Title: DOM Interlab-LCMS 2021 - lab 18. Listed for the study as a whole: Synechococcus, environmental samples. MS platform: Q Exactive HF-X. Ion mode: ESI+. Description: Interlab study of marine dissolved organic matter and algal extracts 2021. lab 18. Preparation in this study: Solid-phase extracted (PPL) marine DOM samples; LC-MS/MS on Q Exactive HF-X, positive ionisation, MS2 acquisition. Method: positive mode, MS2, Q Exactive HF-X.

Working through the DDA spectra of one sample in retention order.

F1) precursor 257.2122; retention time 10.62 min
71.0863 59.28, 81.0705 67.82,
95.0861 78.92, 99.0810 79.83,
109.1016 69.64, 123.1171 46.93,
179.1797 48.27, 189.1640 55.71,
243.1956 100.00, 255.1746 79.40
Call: Ion formula C15H29O3+; adduct and structure open.
Annotated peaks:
  71.0863: C5H11+
  81.0705: C6H9+
  95.0861: C7H11+
  99.0810: C6H11O+
  109.1016: C8H13+
  123.1171: C9H15+
  179.1797: C13H23+ (loss of C2H6O3)
  189.1640: C14H21+ (loss of CH8O3)
  243.1956: C14H27O3+ (loss of CH2)

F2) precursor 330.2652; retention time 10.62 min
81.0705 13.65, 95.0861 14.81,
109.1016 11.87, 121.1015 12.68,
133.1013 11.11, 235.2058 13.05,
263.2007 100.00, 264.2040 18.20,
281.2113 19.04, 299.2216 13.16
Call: Ion formula C18H36NO4+; adduct and structure open.
Annotated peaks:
  81.0705: C6H9+
  95.0861: C7H11+
  109.1016: C8H13+
  121.1015: C9H13+
  133.1013: C10H13+
  235.2058: C16H27O+ (loss of C2H9NO3)
  263.2007: C17H27O2+ (loss of CH9NO2)
  281.2113: C17H29O3+ (loss of CH7NO)
  299.2216: C17H31O4+ (loss of CH5N)

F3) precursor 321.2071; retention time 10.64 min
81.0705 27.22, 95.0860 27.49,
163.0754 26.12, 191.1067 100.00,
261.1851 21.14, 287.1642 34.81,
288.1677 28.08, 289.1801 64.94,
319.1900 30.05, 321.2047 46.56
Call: Ion formula C19H29O4+; adduct and structure open.
Annotated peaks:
  81.0705: C6H9+
  95.0860: C7H11+
  163.0754: C10H11O2+
  191.1067: C12H15O2+
  261.1851: C17H25O2+ (loss of C2H4O2)
  287.1642: C18H23O3+ (loss of CH6O)
  289.1801: C18H25O3+ (loss of CH4O)
  321.2047: precursor

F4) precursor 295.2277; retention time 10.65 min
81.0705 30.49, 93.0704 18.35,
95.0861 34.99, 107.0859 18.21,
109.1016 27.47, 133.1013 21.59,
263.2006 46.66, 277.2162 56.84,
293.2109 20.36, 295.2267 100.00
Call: Ion formula C18H31O3+; adduct and structure open.
Annotated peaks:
  81.0705: C6H9+
  93.0704: C7H9+
  95.0861: C7H11+
  107.0859: C8H11+
  109.1016: C8H13+
  133.1013: C10H13+
  263.2006: C17H27O2+ (loss of CH4O)
  277.2162: C18H29O2+ (loss of H2O)
  295.2267: precursor

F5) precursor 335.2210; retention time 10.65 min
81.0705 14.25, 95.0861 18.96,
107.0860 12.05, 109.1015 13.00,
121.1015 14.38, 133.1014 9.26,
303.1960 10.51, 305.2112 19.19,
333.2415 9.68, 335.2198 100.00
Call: Ion formula C18H32NaO4+; adduct and structure open. This ion alone may not settle the call.
Annotated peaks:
  81.0705: C6H9+
  95.0861: C7H11+
  107.0860: C8H11+
  109.1015: C8H13+
  121.1015: C9H13+
  133.1014: C10H13+
  305.2112: C17H30NaO3+ (loss of CH2O)
  335.2198: precursor

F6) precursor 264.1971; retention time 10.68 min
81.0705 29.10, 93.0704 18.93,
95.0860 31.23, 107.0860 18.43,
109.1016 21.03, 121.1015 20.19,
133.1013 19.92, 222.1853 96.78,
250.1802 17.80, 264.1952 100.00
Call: Ion formula C16H26NO2+; adduct and structure open.
Annotated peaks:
  81.0705: C6H9+
  93.0704: C7H9+
  95.0860: C7H11+
  107.0860: C8H11+
  109.1016: C8H13+
  121.1015: C9H13+
  133.1013: C10H13+
  222.1853: C14H24NO+ (loss of C2H2O)
  250.1802: C15H24NO2+ (loss of CH2)
  264.1952: precursor

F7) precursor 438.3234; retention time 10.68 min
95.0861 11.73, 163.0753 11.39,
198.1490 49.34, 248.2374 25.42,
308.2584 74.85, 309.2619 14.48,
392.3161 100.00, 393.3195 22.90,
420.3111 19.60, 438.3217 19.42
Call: Likely formula C25H43NO5 ([M+H]+, ion C25H44NO5+).
Annotated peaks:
  95.0861: C7H11+
  163.0753: C10H11O2+
  198.1490: C11H20NO2+
  248.2374: C17H30N+
  308.2584: C19H34NO2+
  392.3161: C24H42NO3+ (loss of CH2O2)
  420.3111: C25H42NO4+ (loss of H2O)
  438.3217: precursor

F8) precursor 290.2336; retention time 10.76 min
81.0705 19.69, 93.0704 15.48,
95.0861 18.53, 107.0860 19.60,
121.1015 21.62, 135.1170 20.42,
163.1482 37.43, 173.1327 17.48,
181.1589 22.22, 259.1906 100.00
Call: Likely formula C15H28O4 ([M+NH4]+, ion C15H32NO4+). Class: Fatty Acyls.
Candidates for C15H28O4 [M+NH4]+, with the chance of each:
  27% Dimethyl brassylate, COC(=O)CCCCCCCCCCCC(=O)OC
  73% not listed
Annotated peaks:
  81.0705: C6H9+
  93.0704: C7H9+
  95.0861: C7H11+
  107.0860: C8H11+
  121.1015: C9H13+
  135.1170: C10H15+
  163.1482: C12H19+
  173.1327: C13H17+
  181.1589: C12H21O+
  259.1906: C14H27O4+ (loss of CH5N)
